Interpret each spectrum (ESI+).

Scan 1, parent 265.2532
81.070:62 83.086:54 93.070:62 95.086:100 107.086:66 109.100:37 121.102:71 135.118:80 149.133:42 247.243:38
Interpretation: Ion formula C18H33O+; adduct and structure open. Eluted at 7.4 min.
Annotated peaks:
  m/z 81.070 C6H9+
  m/z 83.086 C6H11+
  m/z 93.070 C7H9+
  m/z 95.086 C7H11+
  m/z 107.086 C8H11+
  m/z 109.100 C8H13+
  m/z 121.102 C9H13+
  m/z 135.118 C10H15+
  m/z 149.133 C11H17+
  m/z 247.243 C18H31+ (H2O lost)

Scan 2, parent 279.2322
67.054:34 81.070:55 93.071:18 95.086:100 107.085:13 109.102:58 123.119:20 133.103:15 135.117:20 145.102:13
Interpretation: Lipid FA 18:3 (C18H30O2, [M+H]+), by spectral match. Compound class: fatty acid. Eluted at 6.7 min.
Annotated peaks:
  m/z 67.054 C5H7+
  m/z 81.070 C6H9+
  m/z 93.071 C7H9+
  m/z 95.086 C7H11+
  m/z 107.085 C8H11+
  m/z 109.102 C8H13+
  m/z 135.117 C10H15+
  m/z 145.102 C11H13+

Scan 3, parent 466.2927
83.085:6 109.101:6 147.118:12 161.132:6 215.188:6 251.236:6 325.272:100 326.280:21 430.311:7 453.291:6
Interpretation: LPE 17:1, C22H44NO7P, [M+H]+; lysophosphatidylethanolamine by its class-specific fragments. Eluted at 6.5 min.
Annotated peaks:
  m/z 83.085 C6H11+
  m/z 109.101 C8H13+
  m/z 147.118 C11H15+
  m/z 161.132 C12H17+
  m/z 325.272 C20H37O3+

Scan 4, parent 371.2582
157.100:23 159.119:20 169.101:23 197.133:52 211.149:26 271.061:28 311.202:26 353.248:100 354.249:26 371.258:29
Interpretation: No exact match. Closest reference: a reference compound, CC(CCC(=O)O)C1CCC2(O)C3C(O)CC4CC(O)CCC4(C)C3CCC12C ([M+H-2H2O]+ 373.2737), shifted by -2.0157 (-H2). Ion formula C24H35O3+. The scaffold is a hypothesis. Eluted at 4.8 min.
Annotated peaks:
  m/z 157.100 C12H13+
  m/z 159.119 C12H15+
  m/z 169.101 C13H13+
  m/z 197.133 C15H17+
  m/z 211.149 C16H19+
  m/z 311.202 C21H27O2+ (C3H8O lost)
  m/z 353.248 C24H33O2+ (H2O lost)
  m/z 371.258 C24H35O3+ precursor

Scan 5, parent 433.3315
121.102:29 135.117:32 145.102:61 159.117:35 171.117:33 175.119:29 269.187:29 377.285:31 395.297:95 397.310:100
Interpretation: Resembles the [M+H-H2O]+ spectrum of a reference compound (CC(CCCC(C)C1CCC2C3C(O)CC4CC(O)C(O)CC4(C)C3CC(O)C12C)C(=O)O, m/z 449.3262); the precursor differs by -O. That gives C27H45O4+. Treat the relationship as a lead only. Eluted at 6.0 min.
Annotated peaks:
  m/z 121.102 C9H13+
  m/z 145.102 C11H13+
  m/z 159.117 C12H15+
  m/z 171.117 C13H15+
  m/z 397.310 C27H41O2+ (2 H2O lost)

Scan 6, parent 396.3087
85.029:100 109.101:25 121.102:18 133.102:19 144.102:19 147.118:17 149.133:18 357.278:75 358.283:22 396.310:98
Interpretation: Level 3: CAR 16:2 | C23H41NO4 | [M+H]+. Eluted at 6.3 min.
Annotated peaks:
  m/z 85.029 C4H5O2+
  m/z 109.101 C8H13+
  m/z 121.102 C9H13+
  m/z 133.102 C10H13+
  m/z 144.102 C7H14NO2+
  m/z 147.118 C11H15+
  m/z 149.133 C11H17+
  m/z 396.310 C23H42NO4+ precursor

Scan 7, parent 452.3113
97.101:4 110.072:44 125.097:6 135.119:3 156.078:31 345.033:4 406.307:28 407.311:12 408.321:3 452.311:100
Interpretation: Likely formula C24H41N3O5 ([M+H]+, ion C24H42N3O5+). Class: Carboxylic acids and derivatives. Eluted at 4.7 min.
Annotated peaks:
  m/z 97.101 C7H13+
  m/z 110.072 C5H8N3+
  m/z 125.097 C8H13O+
  m/z 156.078 C6H10N3O2+
  m/z 406.307 C23H40N3O3+ (CH2O2 lost)
  m/z 408.321 C23H42N3O3+ (CO2 lost)
  m/z 452.311 C24H42N3O5+ precursor
Possible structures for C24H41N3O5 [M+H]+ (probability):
  0.12 O=C(O)CCCCCCCCCCCCCCCCC(=O)NC(Cc1cnc[nH]1)C(=O)O (in silico)
  0.04 O=C(CCCCCCCC1OC1CCCCCCCCO)NC(Cc1cnc[nH]1)C(=O)O (in silico)
  0.84 none of these

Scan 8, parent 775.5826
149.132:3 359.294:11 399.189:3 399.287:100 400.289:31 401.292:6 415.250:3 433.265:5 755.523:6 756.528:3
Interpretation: Ion formula C48H80NaO6+; adduct and structure open. Class: Steroids and steroid derivatives. Eluted at 7.2 min.

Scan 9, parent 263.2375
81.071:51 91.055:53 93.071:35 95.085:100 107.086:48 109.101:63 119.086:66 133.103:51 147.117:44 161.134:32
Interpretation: Ion formula C18H31O+; adduct and structure open. Class: Fatty Acyls. Eluted at 7.1 min.
Annotated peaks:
  m/z 81.071 C6H9+
  m/z 91.055 C7H7+
  m/z 93.071 C7H9+
  m/z 95.085 C7H11+
  m/z 107.086 C8H11+
  m/z 109.101 C8H13+
  m/z 119.086 C9H11+
  m/z 133.103 C10H13+
  m/z 147.117 C11H15+
  m/z 161.134 C12H17+

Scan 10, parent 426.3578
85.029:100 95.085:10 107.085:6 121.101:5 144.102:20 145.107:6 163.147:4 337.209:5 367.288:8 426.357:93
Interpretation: acylcarnitine; CAR 18:1; C25H47NO4; [M+H]+. Eluted at 7.2 min.
Annotated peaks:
  m/z 85.029 C4H5O2+
  m/z 95.085 C7H11+
  m/z 107.085 C8H11+
  m/z 121.101 C9H13+
  m/z 144.102 C7H14NO2+
  m/z 367.288 C22H39O4+ (C3H9N lost)
  m/z 426.357 C25H48NO4+ precursor

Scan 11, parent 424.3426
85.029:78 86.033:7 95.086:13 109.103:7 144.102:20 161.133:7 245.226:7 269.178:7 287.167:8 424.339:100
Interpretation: [M+H]+ of C25H45NO4. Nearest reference: CAR 18:2; the fit is partial. Double-bond position and branching are not determined. Class: acylcarnitine. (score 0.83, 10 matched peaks). Eluted at 6.8 min.
Annotated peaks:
  m/z 85.029 C4H5O2+
  m/z 95.086 C7H11+
  m/z 144.102 C7H14NO2+
  m/z 161.133 C12H17+
  m/z 245.226 C18H29+
  m/z 424.339 C25H46NO4+ precursor

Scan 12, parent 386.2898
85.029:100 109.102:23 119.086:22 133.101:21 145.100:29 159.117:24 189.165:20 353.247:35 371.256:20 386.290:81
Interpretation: Lipid: CAR 14:1;O (C21H39NO5, [M+H]+). Eluted at 5.0 min.
Annotated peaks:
  m/z 85.029 C4H5O2+
  m/z 109.102 C8H13+
  m/z 119.086 C9H11+
  m/z 133.101 C10H13+
  m/z 159.117 C12H15+
  m/z 189.165 C14H21+
  m/z 386.290 C21H40NO5+ precursor

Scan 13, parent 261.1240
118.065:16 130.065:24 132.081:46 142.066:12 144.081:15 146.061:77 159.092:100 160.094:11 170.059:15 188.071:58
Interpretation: Level 3: C14H16N2O3 | [M+H]+ | CCC(=O)NC(Cc1c[nH]c2ccccc12)C(=O)O or isomer. Eluted at 4.1 min.
Annotated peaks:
  m/z 118.065 C8H8N+
  m/z 130.065 C9H8N+
  m/z 132.081 C9H10N+
  m/z 142.066 C10H8N+
  m/z 144.081 C10H10N+
  m/z 146.061 C9H8NO+
  m/z 159.092 C10H11N2+
  m/z 188.071 C11H10NO2+ (C3H7NO lost)

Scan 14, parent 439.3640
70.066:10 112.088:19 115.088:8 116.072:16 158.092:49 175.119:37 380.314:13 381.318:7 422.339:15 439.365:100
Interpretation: Likely formula C24H46N4O3 ([M+H]+, ion C24H47N4O3+). Class: Carboxylic acids and derivatives. Eluted at 6.7 min.
Annotated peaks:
  m/z 70.066 C4H8N+
  m/z 112.088 C5H10N3+
  m/z 115.088 C5H11N2O+
  m/z 116.072 C5H10NO2+
  m/z 158.092 C6H12N3O2+
  m/z 175.119 C6H15N4O2+
  m/z 380.314 C23H42NO3+ (CH5N3 lost)
  m/z 422.339 C24H44N3O3+ (NH3 lost)

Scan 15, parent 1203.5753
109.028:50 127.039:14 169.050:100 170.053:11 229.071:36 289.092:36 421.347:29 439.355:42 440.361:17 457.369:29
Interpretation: Ion formula C58H91O26+; adduct and structure open. Eluted at 5.1 min.
Annotated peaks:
  m/z 109.028 C6H5O2+
  m/z 127.039 C6H7O3+
  m/z 169.050 C8H9O4+
  m/z 229.071 C10H13O6+
  m/z 289.092 C12H17O8+
  m/z 421.347 C30H45O+
  m/z 439.355 C30H47O2+
  m/z 457.369 C30H49O3+

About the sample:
Organism or sample type: Acinonyx jubatus
Instrument: maXis
Preparation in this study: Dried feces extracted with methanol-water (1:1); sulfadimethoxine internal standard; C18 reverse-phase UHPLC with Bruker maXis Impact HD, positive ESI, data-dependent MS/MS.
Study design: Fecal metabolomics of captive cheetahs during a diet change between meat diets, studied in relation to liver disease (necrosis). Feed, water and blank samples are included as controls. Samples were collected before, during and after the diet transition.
Material: feces
Treatment: diet change to new meat diet
Time: Pre-transition
Health: unhealthy
Method: C18 positive ESI maXis
Dataset: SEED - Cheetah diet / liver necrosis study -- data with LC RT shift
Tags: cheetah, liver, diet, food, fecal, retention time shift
